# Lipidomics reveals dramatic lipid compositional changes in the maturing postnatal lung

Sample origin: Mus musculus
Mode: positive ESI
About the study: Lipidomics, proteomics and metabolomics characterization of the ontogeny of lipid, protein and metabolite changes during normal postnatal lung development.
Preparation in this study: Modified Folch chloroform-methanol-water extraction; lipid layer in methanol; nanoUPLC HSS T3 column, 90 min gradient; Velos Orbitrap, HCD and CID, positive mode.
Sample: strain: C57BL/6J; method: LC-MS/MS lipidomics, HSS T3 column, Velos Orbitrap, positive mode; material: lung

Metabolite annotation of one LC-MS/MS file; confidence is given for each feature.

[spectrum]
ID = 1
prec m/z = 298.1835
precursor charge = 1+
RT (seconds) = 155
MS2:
103.0382 (713) <C4H7O3+>
103.0745 (63) <C5H11O2+>
119.0694 (31)
121.0850 (327) <C5H13O3+>
131.0693 (341) <C6H11O3+>
133.0849 (650) <C6H13O3+>
136.0606 (154)
147.0639 (177) <C6H11O4+>
151.0955 (92) <C6H15O4+>
163.0957 (36)
177.1102 (36)
207.1208 (962) <C9H19O5+ loss of C3H9NO2>
235.1154 (381) <C10H19O6+ loss of C2H9NO>
253.1259 (1000) <C10H21O7+ loss of C2H7N>
298.1803 (55) <C12H28NO7+ precursor>
Assignment: Likely formula C12H24O7 ([M+NH4]+, ion C12H28NO7+). Class: Carboxylic acids and derivatives. Confidence 0.95.
Chance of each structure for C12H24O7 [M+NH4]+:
48% CCOC(=O)COCCOCCOCCOCCO
52% something else

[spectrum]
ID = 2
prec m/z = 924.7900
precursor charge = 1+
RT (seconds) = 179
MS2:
91.0536 (622) <C7H7+>
93.0692 (443) <C7H9+>
95.0849 (1000) <C7H11+>
97.1006 (232) <C7H13+>
105.0691 (381) <C8H9+>
107.0847 (320) <C8H11+>
109.1004 (645) <C8H13+>
111.1163 (98) <C8H15+>
117.0691 (243) <C9H9+>
119.0846 (518) <C9H11+>
121.1002 (497) <C9H13+>
123.1160 (294) <C9H15+>
129.0688 (136) <C10H9+>
131.0847 (437) <C10H11+>
133.1001 (398) <C10H13+>
135.1157 (330) <C10H15+>
137.1314 (113) <C10H17+>
143.0844 (124) <C11H11+>
145.0999 (283) <C11H13+>
147.1154 (259) <C11H15+>
149.1310 (144) <C11H17+>
157.0993 (139) <C12H13+>
159.1153 (219) <C12H15+>
161.1307 (162) <C12H17+>
171.1158 (186) <C13H15+>
173.1311 (150) <C13H17+>
175.1462 (113) <C13H19+>
185.1314 (157) <C14H17+>
201.1616 (108) <C15H21+>
203.1780 (116) <C15H23+>
313.2495 (90) <C22H33O+>
339.2859 (101) <C21H39O3+>
577.5158 (147) <C37H69O4+>
579.5204 (83)
625.5184 (92)
651.5313 (89) <C43H71O4+>
Assignment: Likely formula C59H102O6 ([M+NH4]+, ion C59H106NO6+). Class: Glycerolipids. Confidence 1.00.

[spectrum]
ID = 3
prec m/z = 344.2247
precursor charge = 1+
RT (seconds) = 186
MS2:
104.9915 (45)
133.0848 (1000) <C6H13O3+ from *CCOCCOCCO>
169.9844 (68)
177.1105 (262) <C8H17O4+ from *CCOCCOCCOCCO>
239.1480 (55) <C10H23O6+ from *OCCOCCOCCOCCOCCO>
283.1707 (44)
327.1982 (352) <C14H31O8+ loss of NH3>
Assignment: C14H30O8, seen as [M+NH4]+; assigned to heptaethylene glycol, OCCOCCOCCOCCOCCOCCOCCO. Class: Organooxygen compounds. Confidence 0.99.
Chance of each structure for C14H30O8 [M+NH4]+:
99% heptaethylene glycol, OCCOCCOCCOCCOCCOCCOCCO
1% something else

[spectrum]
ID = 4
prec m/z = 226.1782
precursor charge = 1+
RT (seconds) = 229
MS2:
93.0693 (24) <C7H9+>
95.0850 (56) <C7H11+>
97.0645 (18)
97.1006 (47) <C7H13+>
100.0750 (16)
107.0849 (53) <C8H11+>
109.1005 (23) <C8H13+>
110.0958 (17)
111.0799 (22) <C7H11O+>
114.0905 (28) <C6H12NO+>
121.1003 (58) <C9H13+>
123.1159 (15)
124.1111 (44) <C8H14N+>
125.0953 (19) <C8H13O+>
128.1059 (21) <C7H14NO+ loss of C6H10O>
131.0848 (15)
138.0898 (15)
138.1266 (27) <C9H16N+ loss of C4H8O2>
140.1059 (16)
149.1316 (16)
163.1469 (289) <C12H19+ loss of CH5NO2>
167.1529 (112)
173.1312 (90) <C13H17+ loss of 2 H2O + NH3>
180.1732 (461) <C12H22N+ loss of CH2O2>
181.1572 (146) <C12H21O+ loss of CH3NO>
186.9096 (16)
190.1569 (25) <C13H20N+ loss of 2 H2O>
191.1411 (22) <C13H19O+ loss of H2O + NH3>
198.1835 (154) <C12H24NO+ loss of CO>
208.1678 (389) <C13H22NO+ loss of H2O>
209.1510 (39)
226.1776 (1000) <C13H24NO2+ precursor>
Assignment: Ion formula C13H24NO2+; adduct and structure open. Confidence 0.99.

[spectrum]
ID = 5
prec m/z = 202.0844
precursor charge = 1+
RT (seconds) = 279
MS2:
128.9524 (192)
142.1578 (51)
160.0743 (1000) <C10H10NO+ loss of C2H2O>
170.0584 (78) <C11H8NO+ loss of CH4O>
202.0853 (214) <C12H12NO2+ precursor>
Assignment: Ion formula C12H12NO2+; adduct and structure open. Class: Indoles and derivatives. Confidence 1.00.

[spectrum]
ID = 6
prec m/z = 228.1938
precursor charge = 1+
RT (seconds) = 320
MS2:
93.0692 (56) <C7H9+>
95.0850 (594) <C7H11+>
97.0643 (53) <C6H9O+>
97.1006 (202) <C7H13+>
105.0688 (63) <C8H9+>
107.0851 (69) <C8H11+>
109.1005 (543) <C8H13+>
111.0798 (95) <C7H11O+>
111.1164 (48) <C8H15+>
119.0848 (157) <C9H11+>
121.0996 (60) <C9H13+>
123.0797 (63) <C8H11O+>
123.1159 (90) <C9H15+>
125.0950 (37)
128.1066 (38)
128.9528 (104)
129.0905 (45) <C7H13O2+ loss of C6H13N>
129.1008 (37)
133.1001 (206) <C10H13+ loss of C3H13NO2>
135.1161 (92) <C10H15+ loss of C3H11NO2>
137.0947 (106)
144.1009 (181) <C7H14NO2+ loss of C6H12>
147.1156 (116) <C11H15+ loss of C2H11NO2>
149.1310 (104) <C11H17+ loss of C2H9NO2>
150.0902 (91)
151.1095 (47)
151.1468 (141) <C11H19+ loss of C2H7NO2>
165.1627 (43) <C12H21+ loss of CH5NO2>
168.1001 (39)
168.1370 (37)
175.1467 (1000) <C13H19+ loss of 2 H2O + NH3>
186.1104 (64)
193.1571 (551) <C13H21O+ loss of H2O + NH3>
210.1835 (708) <C13H24NO+ loss of H2O>
211.1678 (202) <C13H23O2+ loss of NH3>
228.1925 (669) <C13H26NO2+ precursor>
Assignment: Ion formula C13H26NO2+; adduct and structure open. Class: Fatty Acyls. Confidence 1.00.

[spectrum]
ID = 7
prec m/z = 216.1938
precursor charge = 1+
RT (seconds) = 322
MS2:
97.1008 (147) <C7H13+>
107.0847 (107) <C8H11+>
111.0793 (95) <C7H11O+>
115.9638 (87)
116.8862 (56)
121.1002 (89) <C9H13+ loss of C3H13NO2>
125.0967 (94)
128.1067 (91) <C7H14NO+ loss of C5H12O>
138.1235 (67)
156.8875 (96)
163.1468 (1000) <C12H19+ loss of 2 H2O + NH3>
172.9394 (69)
174.8993 (254)
175.0975 (61)
180.8360 (70)
181.1570 (971) <C12H21O+ loss of H2O + NH3>
185.1280 (99)
198.1834 (754) <C12H24NO+ loss of H2O>
199.1797 (161)
201.0069 (61)
Assignment: Ion formula C12H26NO2+; adduct and structure open. Confidence 1.00.

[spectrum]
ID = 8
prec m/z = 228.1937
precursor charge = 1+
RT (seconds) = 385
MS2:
93.0693 (57) <C7H9+>
95.0849 (502) <C7H11+>
97.0642 (62) <C6H9O+>
97.1006 (215) <C7H13+>
99.0797 (33)
105.0690 (37)
107.0848 (54) <C8H11+>
109.1004 (517) <C8H13+>
111.0798 (102) <C7H11O+>
111.1162 (51) <C8H15+>
115.0745 (39)
119.0847 (158) <C9H11+>
121.1003 (62) <C9H13+>
123.0796 (60) <C8H11O+>
123.1159 (79) <C9H15+>
125.0953 (42) <C8H13O+>
128.1059 (40) <C7H14NO+>
129.0898 (47) <C7H13O2+ loss of C6H13N>
133.1001 (183) <C10H13+ loss of C3H13NO2>
135.1158 (66) <C10H15+ loss of C3H11NO2>
137.0949 (131)
141.0898 (36)
147.1155 (118) <C11H15+ loss of C2H11NO2>
149.1312 (82) <C11H17+ loss of C2H9NO2>
150.0899 (37)
151.1106 (58) <C10H15O+ loss of C3H11NO>
151.1469 (162) <C11H19+ loss of C2H7NO2>
155.1051 (31)
175.1467 (1000) <C13H19+ loss of 2 H2O + NH3>
186.1107 (54)
193.1569 (548) <C13H21O+ loss of H2O + NH3>
210.1833 (728) <C13H24NO+ loss of H2O>
211.1672 (239) <C13H23O2+ loss of NH3>
228.1928 (628) <C13H26NO2+ precursor>
Assignment: Ion formula C13H26NO2+; adduct and structure open. Class: Fatty Acyls. Confidence 1.00.

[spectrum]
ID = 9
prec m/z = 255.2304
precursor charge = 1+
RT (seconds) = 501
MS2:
93.0696 (275) <C7H9+>
95.0848 (887) <C7H11+>
97.1005 (500) <C7H13+>
97.9904 (241)
98.0959 (213)
99.0803 (314) <C6H11O+>
107.0852 (337) <C8H11+>
109.1004 (1000) <C8H13+>
111.1161 (251) <C8H15+>
113.0961 (207) <C7H13O+>
121.1007 (778) <C9H13+>
123.0891 (182)
123.1157 (465) <C9H15+>
135.1158 (641) <C10H15+>
137.0945 (192) <C9H13O+>
137.1316 (290) <C10H17+>
139.1103 (319) <C9H15O+>
149.1314 (485)
152.1046 (198)
153.0911 (185)
156.1362 (208)
163.1467 (330)
177.1620 (279) <C13H21+ loss of C3H10O2>
195.1453 (293)
195.1717 (235)
196.1326 (291)
198.1743 (235)
199.1089 (261)
209.1493 (203)
213.1590 (305)
214.9534 (203)
219.1720 (222)
219.2081 (410)
237.1214 (260)
237.1820 (863)
237.2193 (598) <C16H29O+ loss of H2O>
Assignment: Ion formula C16H31O2+; adduct and structure open. Confidence 1.00.

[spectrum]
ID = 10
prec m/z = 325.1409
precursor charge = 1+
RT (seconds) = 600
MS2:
98.9747 (148)
129.0691 (55) <C10H9+>
167.0842 (174) <C13H11+>
179.0839 (220) <C14H11+>
195.0786 (306) <C14H11O+>
199.0622 (62)
205.0628 (111) <C15H9O+>
223.0733 (1000) <C15H11O2+>
233.0577 (544)
251.0680 (189) <C16H11O3+ loss of C4H10O>
251.1044 (226) <C17H15O2+ loss of C3H6O2>
282.9975 (86)
Assignment: Likely formula C20H20O4 ([M+H]+, ion C20H21O4+). Confidence 0.96.
Chance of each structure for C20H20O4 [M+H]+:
32% diethyl (E)-2,3-diphenylbut-2-enedioate, CCOC(=O)C(=C(C(=O)OCC)c1ccccc1)c1ccccc1
68% something else

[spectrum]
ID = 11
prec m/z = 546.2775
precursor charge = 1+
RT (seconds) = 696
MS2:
91.0535 (108) <C7H7+>
93.0692 (105) <C7H9+>
95.0849 (108) <C7H11+>
97.0643 (46) <C6H9O+>
105.0691 (97) <C8H9+>
106.0491 (68) <C3H8NO3+>
107.0849 (81) <C8H11+>
109.1006 (40)
117.0689 (67) <C9H9+>
119.0847 (176) <C9H11+>
121.1003 (149) <C9H13+>
123.0798 (44) <C8H11O+>
129.0536 (149) <C6H9O3+>
131.0844 (96) <C10H11+>
133.1002 (128) <C10H13+>
135.1159 (61) <C10H15+>
143.0841 (33)
145.1000 (56) <C11H13+>
147.1158 (57) <C11H15+>
149.1310 (33)
157.0998 (57) <C12H13+>
159.1157 (37)
161.1316 (48) <C12H17+>
171.1153 (62) <C13H15+>
173.0195 (83) <C3H10O6P+>
175.1465 (39)
185.1312 (56) <C14H17+>
189.1629 (48) <C14H21+>
203.1777 (283) <C15H23+>
269.2238 (138) <C20H29+>
287.2343 (61) <C20H31O+>
361.2710 (1000) <C23H37O3+>
374.2664 (44) <C23H36NO3+>
Assignment: Ion formula C26H45NO9P+; adduct and structure open. Class: Glycerophospholipids. Confidence 0.99.

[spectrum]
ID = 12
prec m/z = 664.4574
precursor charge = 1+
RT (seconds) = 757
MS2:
121.0639 (217) <C8H9O+>
131.0693 (83) <C6H11O3+>
133.0850 (1000) <C6H13O3+>
147.0794 (144) <C10H11O+>
149.0948 (50) <C10H13O+>
163.1104 (31)
165.0896 (230) <C10H13O2+>
167.1056 (31)
175.0954 (45) <C8H15O4+>
177.1107 (236) <C8H17O4+>
191.1051 (53) <C12H15O2+>
193.1208 (42) <C12H17O2+>
209.1155 (93) <C12H17O3+>
211.1311 (35)
221.1372 (37)
233.1880 (464) <C16H25O+>
259.2036 (78) <C18H27O+>
277.2140 (843) <C18H29O2+>
321.2396 (69) <C20H33O3+>
496.2661 (57)
552.3267 (37)
Assignment: Likely formula C34H62O11 ([M+NH4]+, ion C34H66NO11+). Class: Benzene and substituted derivatives. Confidence 0.97.
Chance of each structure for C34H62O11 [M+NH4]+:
47% Oxtoxynol-10, CC(C)(C)CC(C)(C)c1ccc(OCCOCCOCCOCCOCCOCCOCCOCCOCCOCCO)cc1
9% CCCCCCCCc1ccc(OCCOCCOCCOCCOCCOCCOCCOCCOCCOCCO)cc1
3% CCCCCC(C)(C)c1ccc(OCCOCCOCCOCCOCCOCCOCCOCCOCCOCCO)cc1
41% something else

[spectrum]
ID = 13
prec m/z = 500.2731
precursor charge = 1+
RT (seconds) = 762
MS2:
91.0536 (110) <C7H7+>
93.0692 (109) <C7H9+>
95.0849 (127) <C7H11+>
97.0642 (37)
105.0691 (100) <C8H9+>
107.0847 (97) <C8H11+>
109.1003 (59) <C8H13+>
117.0690 (109) <C9H9+>
119.0847 (140) <C9H11+>
121.1002 (92) <C9H13+>
129.0535 (147) <C6H9O3+>
129.0689 (42) <C10H9+>
131.0845 (159) <C10H11+>
133.1002 (86) <C10H13+>
135.0794 (114) <C9H11O+>
135.1155 (54) <C10H15+>
143.0835 (34)
145.1000 (118) <C11H13+>
147.1154 (59) <C11H15+>
157.0995 (40) <C12H13+>
159.1154 (105) <C12H15+>
161.1312 (45) <C12H17+>
171.1153 (37)
173.1308 (45) <C13H17+>
175.1463 (30)
184.0717 (161) <C5H15NO4P+>
185.1308 (44) <C14H17+>
197.1304 (32)
201.1617 (122) <C15H21+>
267.2085 (33)
328.2602 (64) <C22H34NO+>
359.2550 (1000) <C23H35O3+>
441.2361 (33)
Assignment: Ion formula C25H43NO7P+; adduct and structure open. Class: Glycerophospholipids. Confidence 1.00.

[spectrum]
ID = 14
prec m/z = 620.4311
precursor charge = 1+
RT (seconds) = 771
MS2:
121.0639 (227) <C8H9O+>
131.0692 (64) <C6H11O3+>
133.0849 (1000) <C6H13O3+>
147.0793 (139) <C10H11O+>
149.0948 (49) <C10H13O+>
165.0896 (291) <C10H13O2+>
167.1052 (42) <C10H15O2+>
175.0950 (45) <C8H15O4+>
177.1106 (244) <C8H17O4+>
191.1048 (69) <C12H15O2+>
209.1156 (124) <C12H17O3+>
211.1310 (34)
221.1366 (47) <C10H21O5+>
233.1879 (456) <C16H25O+>
259.2033 (70) <C18H27O+>
277.2138 (866) <C18H29O2+>
303.2281 (30)
321.2396 (92) <C20H33O3+>
491.2815 (53) <C24H43O10+>
603.4079 (36)
Assignment: Likely formula C32H58O10 ([M+NH4]+, ion C32H62NO10+). Class: Benzene and substituted derivatives. Confidence 1.00.
Chance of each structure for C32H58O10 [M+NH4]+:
44% Igepal CA, CC(C)(C)CC(C)(C)c1ccc(OCCOCCOCCOCCOCCOCCOCCOCCOCCO)cc1
14% CCCCCCCCc1ccc(OCCOCCOCCOCCOCCOCCOCCOCCOCCO)cc1
42% something else

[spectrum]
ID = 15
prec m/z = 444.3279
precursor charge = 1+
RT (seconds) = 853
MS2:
93.0702 (31)
121.0639 (503) <C8H9O+>
133.0849 (628)
147.0795 (83) <C10H11O+>
165.0896 (621) <C10H13O2+>
177.1103 (85)
209.1153 (279) <C12H17O3+>
227.1269 (66) <C12H19O4+>
233.1880 (253) <C16H25O+>
271.1516 (60) <C14H23O5+>
277.2136 (324)
283.1617 (31)
315.1779 (1000) <C16H27O6+>
325.2733 (36)
426.3737 (46)
427.3002 (83)
429.2478 (30)
Assignment: Ion formula C24H46NO6+; adduct and structure open. Class: Benzene and substituted derivatives. Confidence 1.00.

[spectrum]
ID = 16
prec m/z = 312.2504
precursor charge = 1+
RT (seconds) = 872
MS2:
106.9000 (48)
107.0216 (56)
109.0996 (77) <C8H13+>
121.0636 (167) <C8H9O+>
121.0895 (63)
128.9518 (71)
152.0750 (62)
183.1000 (633) <C10H15O3+>
196.9023 (57)
230.1399 (71)
239.0929 (55)
271.1653 (280)
284.2934 (97)
294.2430 (81)
312.2505 (1000) <C18H34NO3+ precursor>
Assignment: Ion formula C18H34NO3+; adduct and structure open. Confidence 0.92.

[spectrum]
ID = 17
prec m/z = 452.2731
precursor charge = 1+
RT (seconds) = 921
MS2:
104.1063 (287) <C5H14NO+>
155.0090 (81) <C3H8O5P+>
157.0133 (31)
181.0245 (66) <C5H10O5P+>
184.0717 (343) <C5H15NO4P+>
240.0973 (82) <C8H19NO5P+>
280.2608 (62) <C18H34NO+>
311.2557 (1000) <C19H35O3+>
Assignment: Ion formula C21H43NO7P+; adduct and structure open. Class: Glycerophospholipids. Confidence 1.00.

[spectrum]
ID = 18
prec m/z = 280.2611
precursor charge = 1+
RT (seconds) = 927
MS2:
91.0536 (8) <C7H7+>
93.0693 (19) <C7H9+>
95.0850 (41) <C7H11+>
96.0803 (5) <C6H10N+>
97.1005 (8) <C7H13+>
105.0693 (7) <C8H9+>
107.0848 (16) <C8H11+>
109.1005 (27) <C8H13+>
119.0847 (9) <C9H11+>
121.1003 (20) <C9H13+>
123.1160 (10) <C9H15+>
133.1000 (9) <C10H13+>
135.1158 (12) <C10H15+>
147.1157 (5) <C11H15+>
149.1314 (6) <C11H17+>
250.2510 (105) <C17H32N+ loss of CH2O>
262.2508 (109) <C18H32N+ loss of H2O>
263.2346 (5) <C18H31O+ loss of NH3>
280.2614 (1000) <C18H34NO+ precursor>
Assignment: Ion formula C18H34NO+; adduct and structure open. Confidence 1.00.
